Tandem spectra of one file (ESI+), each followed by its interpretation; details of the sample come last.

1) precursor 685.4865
{59.050, 7} "C3H7O+"
{89.061, 11}
{485.310, 17} "C24H46NaO8+"
{513.340, 16} "C26H50NaO8+"
{514.344, 7}
{685.486, 1000} "precursor"
Annotation: C36H70NaO10+; most likely C36H70O10 as [M+Na]+. No structure assigned. This ion alone may not settle the call. (p = 0.92). Retention time: 19.4 min.

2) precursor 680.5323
{171.138, 202} "C10H19O2+"
{199.169, 1000} "C12H23O2+"
{200.173, 138}
{227.201, 955} "C14H27O2+"
{228.204, 174}
{255.232, 205} "C16H31O2+"
{256.236, 40}
Annotation: C36H74NO10+; most likely C36H70O10 as [M+NH4]+. No structure assigned. Likely class: Fatty Acyls. (p = 0.99). Retention time: 19.4 min.
Candidates for C36H70O10 [M+NH4]+, with the chance of each: CCCCCCCCCCCC(=O)OCCOCCOCCOCCOCCOCCOCCOC(=O)CCCCCCCCC: 50% | CCCCCCCCCCCCCC(=O)OCCOCCOCCOCCOCCOCCOCCOC(=O)CCCCCCC (in silico): 6% | other: 44%

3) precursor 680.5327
{57.071, 54} "C4H9+"
{171.138, 912} "C10H19O2+"
{172.141, 113}
{199.169, 993} "C12H23O2+"
{200.173, 129}
{227.201, 1000} "C14H27O2+"
{228.204, 150}
{255.232, 889} "C16H31O2+"
{256.235, 155}
Annotation: C36H74NO10+; most likely C36H70O10 as [M+NH4]+. No structure assigned. (p = 0.99). Retention time: 19.5 min.
Candidates for C36H70O10 [M+NH4]+, with the chance of each: CCCCCCCCCCCC(=O)OCCOCCOCCOCCOCCOCCOCCOC(=O)CCCCCCCCC: 50% | CCCCCCCCCCCCCC(=O)OCCOCCOCCOCCOCCOCCOCCOC(=O)CCCCCCC (in silico): 6% | other: 44%

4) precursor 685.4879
{59.050, 16} "C3H7O+"
{89.060, 32}
{457.277, 7} "C22H42NaO8+"
{685.485, 1000} "precursor"
Annotation: C36H70NaO10+; most likely C36H70O10 as [M+Na]+. No structure assigned. This ion alone may not settle the call. (p = 0.92). Retention time: 19.5 min.

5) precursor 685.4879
{59.050, 33} "C3H7O+"
{71.086, 5} "C5H11+"
{74.097, 5}
{89.060, 37}
{101.072, 6}
{133.086, 5}
{236.149, 7}
{457.277, 7} "C22H42NaO8+"
{541.372, 7} "C28H54NaO8+"
{685.486, 1000} "precursor"
Annotation: C36H70NaO10+; most likely C36H70O10 as [M+Na]+. No structure assigned. This ion alone may not settle the call. (p = 0.91). Retention time: 19.5 min.

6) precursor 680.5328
{57.071, 50} "C4H9+"
{171.138, 1000} "C10H19O2+"
{172.141, 126}
{199.169, 62} "C12H23O2+"
{227.201, 78} "C14H27O2+"
{255.232, 993} "C16H31O2+"
{256.235, 198}
Annotation: C36H74NO10+; most likely C36H70O10 as [M+NH4]+. No structure assigned. (p = 0.98). Retention time: 19.6 min.
Candidates for C36H70O10 [M+NH4]+, with the chance of each: CCCCCCCCCCCCCC(=O)OCCOCCOCCOCCOCCOCCOCCOC(=O)CCCCCCC (in silico): 20% | other: 80%

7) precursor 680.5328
{57.071, 43} "C4H9+"
{171.138, 1000} "C10H19O2+"
{172.141, 107}
{255.232, 939} "C16H31O2+"
{256.235, 166}
Annotation: C36H74NO10+; most likely C36H70O10 as [M+NH4]+. No structure assigned. (p = 0.98). Retention time: 19.6 min.
Candidates for C36H70O10 [M+NH4]+, with the chance of each: CCCCCCCCCCCCCC(=O)OCCOCCOCCOCCOCCOCCOCCOC(=O)CCCCCCC (in silico): 20% | other: 80%

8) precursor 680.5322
{57.071, 48} "C4H9+"
{171.138, 1000} "C10H19O2+"
{172.141, 122}
{255.232, 932} "C16H31O2+"
{256.235, 186}
Annotation: C36H74NO10+; most likely C36H70O10 as [M+NH4]+. No structure assigned. (p = 0.96). Retention time: 19.7 min.
Candidates for C36H70O10 [M+NH4]+, with the chance of each: CCCCCCCCCCCCCC(=O)OCCOCCOCCOCCOCCOCCOCCOC(=O)CCCCCCC (in silico): 20% | other: 80%

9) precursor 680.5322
{57.071, 44} "C4H9+"
{171.138, 1000} "C10H19O2+"
{172.141, 115}
{255.232, 967} "C16H31O2+"
{256.235, 177}
Annotation: C36H74NO10+; most likely C36H70O10 as [M+NH4]+. No structure assigned. (p = 0.96). Retention time: 19.7 min.
Candidates for C36H70O10 [M+NH4]+, with the chance of each: CCCCCCCCCCCCCC(=O)OCCOCCOCCOCCOCCOCCOCCOC(=O)CCCCCCC (in silico): 20% | other: 80%

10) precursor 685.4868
{57.071, 6} "C4H9+"
{59.050, 14} "C3H7O+"
{71.086, 5} "C5H11+"
{89.060, 29}
{133.086, 11}
{457.278, 15} "C22H42NaO8+"
{541.369, 20}
{685.486, 1000} "precursor"
Annotation: C36H70NaO10+; most likely C36H70O10 as [M+Na]+. No structure assigned. This ion alone may not settle the call. (p = 0.92). Retention time: 19.7 min.

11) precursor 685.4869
{57.071, 6} "C4H9+"
{59.050, 19} "C3H7O+"
{71.086, 12} "C5H11+"
{89.060, 43}
{133.086, 18}
{171.138, 10} "C10H19O2+"
{457.277, 17} "C22H42NaO8+"
{541.371, 14} "C28H54NaO8+"
{683.464, 5}
{685.486, 1000} "precursor"
Annotation: C36H70NaO10+; most likely C36H70O10 as [M+Na]+. No structure assigned. This ion alone may not settle the call. (p = 0.90). Retention time: 19.7 min.

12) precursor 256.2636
{57.071, 46} "C4H9+"
{69.071, 14} "C5H9+"
{71.086, 28} "C5H11+"
{74.061, 33} "C3H8NO+"
{83.086, 13} "C6H11+"
{85.102, 13} "C6H13+"
{88.076, 153} "C4H10NO+"
{89.060, 17}
{89.080, 7}
{95.086, 9}
{97.102, 7} "C7H13+"
{100.076, 9} "C5H10NO+"
{102.092, 91} "C5H12NO+"
{116.107, 34} "C6H14NO+"
{130.123, 13} "C7H16NO+"
{133.086, 6}
{144.138, 8} "C8H18NO+"
{256.263, 1000} "precursor"
Annotation: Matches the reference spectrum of Palmitamide. Formula C16H33NO, ion [M+H]+, structure CCCCCCCCCCCCCCCC(N)=O. In shorthand, FA 16:0 amide. The spectrum does not place double bonds or branches. Retention time: 19.7 min.

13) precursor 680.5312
{57.071, 56} "C4H9+"
{171.138, 1000} "C10H19O2+"
{172.141, 116}
{255.232, 963} "C16H31O2+"
{256.235, 172}
{311.295, 73} "C20H39O2+"
Annotation: C36H74NO10+; most likely C36H70O10 as [M+NH4]+. No structure assigned. (p = 0.96). Retention time: 19.8 min.
Candidates for C36H70O10 [M+NH4]+, with the chance of each: CCCCCCCCCCCCCC(=O)OCCOCCOCCOCCOCCOCCOCCOC(=O)CCCCCCC (in silico): 20% | other: 80%

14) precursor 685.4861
{57.035, 15} "C3H5O+"
{57.071, 37} "C4H9+"
{59.050, 73} "C3H7O+"
{71.086, 20} "C5H11+"
{81.071, 13} "C6H9+"
{85.102, 13} "C6H13+"
{87.045, 18} "C4H7O2+"
{89.060, 181}
{91.058, 13}
{133.086, 52}
{299.062, 12}
{349.651, 11}
{457.276, 12}
{505.340, 12} "C26H49O9+"
{607.047, 11}
{681.427, 11}
{683.467, 18}
{685.486, 1000} "precursor"
Annotation: C36H70NaO10+; most likely C36H70O10 as [M+Na]+. No structure assigned. This ion alone may not settle the call. (p = 0.91). Retention time: 19.9 min.

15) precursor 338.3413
{57.071, 588} "C4H9+"
{69.071, 884} "C5H9+"
{71.086, 443} "C5H11+"
{81.071, 540} "C6H9+"
{83.086, 1000} "C6H11+"
{85.102, 319} "C6H13+"
{95.086, 584} "C7H11+"
{97.102, 895} "C7H13+"
{100.076, 281} "C5H10NO+"
{107.086, 244} "C8H11+"
{109.102, 334} "C8H13+"
{111.081, 245} "C7H11O+"
{111.117, 420} "C8H15+"
{114.092, 315} "C6H12NO+"
{121.102, 383} "C9H13+"
{135.117, 416} "C10H15+"
{149.133, 302} "C11H17+"
{338.341, 270} "precursor"
Annotation: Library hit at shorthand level: FA 22:1 amide | C22H43NO | [M+H]+. Retention time: 19.9 min.

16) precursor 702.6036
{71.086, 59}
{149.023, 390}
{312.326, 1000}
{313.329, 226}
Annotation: No annotation. Retention time: 20.0 min.

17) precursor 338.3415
{57.071, 605} "C4H9+"
{69.071, 940} "C5H9+"
{71.086, 532} "C5H11+"
{81.071, 487} "C6H9+"
{83.086, 1000} "C6H11+"
{85.102, 296} "C6H13+"
{95.086, 583} "C7H11+"
{97.065, 251} "C6H9O+"
{97.102, 861} "C7H13+"
{100.076, 315} "C5H10NO+"
{109.102, 376} "C8H13+"
{111.081, 239} "C7H11O+"
{111.117, 410} "C8H15+"
{114.092, 321} "C6H12NO+"
{121.101, 386} "C9H13+"
{135.117, 371} "C10H15+"
{149.133, 281} "C11H17+"
{338.342, 268} "precursor"
Annotation: C22H43NO, seen as [M+H]+: FA 22:1 amide. The chain is known only by its carbons and double bonds. Retention time: 20.1 min.

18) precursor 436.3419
{57.071, 105} "C4H9+"
{71.086, 168} "C5H11+"
{98.985, 70}
{149.023, 1000} "C8H5O3+"
{150.027, 99}
{167.034, 72} "C8H7O4+"
{393.297, 63}
Annotation: C26H46NO4+; most likely C26H42O4 as [M+NH4]+. No structure assigned. (p = 0.91). Retention time: 20.1 min.
Candidates for C26H42O4 [M+NH4]+, with the chance of each: Dinonyl phthalate, CCCCCCCCCOC(=O)c1ccccc1C(=O)OCCCCCCCCC: 11% | Octyl decyl phthalate, CCCCCCCCCCOC(=O)c1ccccc1C(=O)OCCCCCCCC: 5% | 1-O-heptyl 2-O-undecyl benzene-1,2-dicarboxylate, CCCCCCCCCCCOC(=O)c1ccccc1C(=O)OCCCCCCC: 4% | bis(2-ethylheptyl) benzene-1,2-dicarboxylate, CCCCCC(CC)COC(=O)c1ccccc1C(=O)OCC(CC)CCCCC: 3% | other: 77%

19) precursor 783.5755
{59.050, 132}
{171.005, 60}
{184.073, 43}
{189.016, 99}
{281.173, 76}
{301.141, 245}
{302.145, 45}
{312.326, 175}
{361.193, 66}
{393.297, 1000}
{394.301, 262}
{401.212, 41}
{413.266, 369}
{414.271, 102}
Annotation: No confident match or formula. Retention time: 20.1 min.

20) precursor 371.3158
{55.055, 51} "C4H7+"
{57.071, 245} "C4H9+"
{71.086, 357} "C5H11+"
{83.050, 72} "C5H7O+"
{101.060, 732} "C5H9O2+"
{102.064, 44}
{111.045, 569} "C6H7O2+"
{112.048, 47}
{129.055, 1000} "C6H9O3+"
{130.058, 70}
{147.065, 775} "C6H11O4+"
{148.069, 56}
Annotation: C22H42O4, seen as [M+H]+. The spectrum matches Di(2-ethylhexyl) adipate, CCCCC(CC)COC(=O)CCCCC(=O)OCC(CC)CCCC (MSI level 2). Retention time: 20.2 min.

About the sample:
Organism: Theonella swinhoei
Acquired on: Q Exactive
Material: whole sponge
Strain: yellow chemotype
Title: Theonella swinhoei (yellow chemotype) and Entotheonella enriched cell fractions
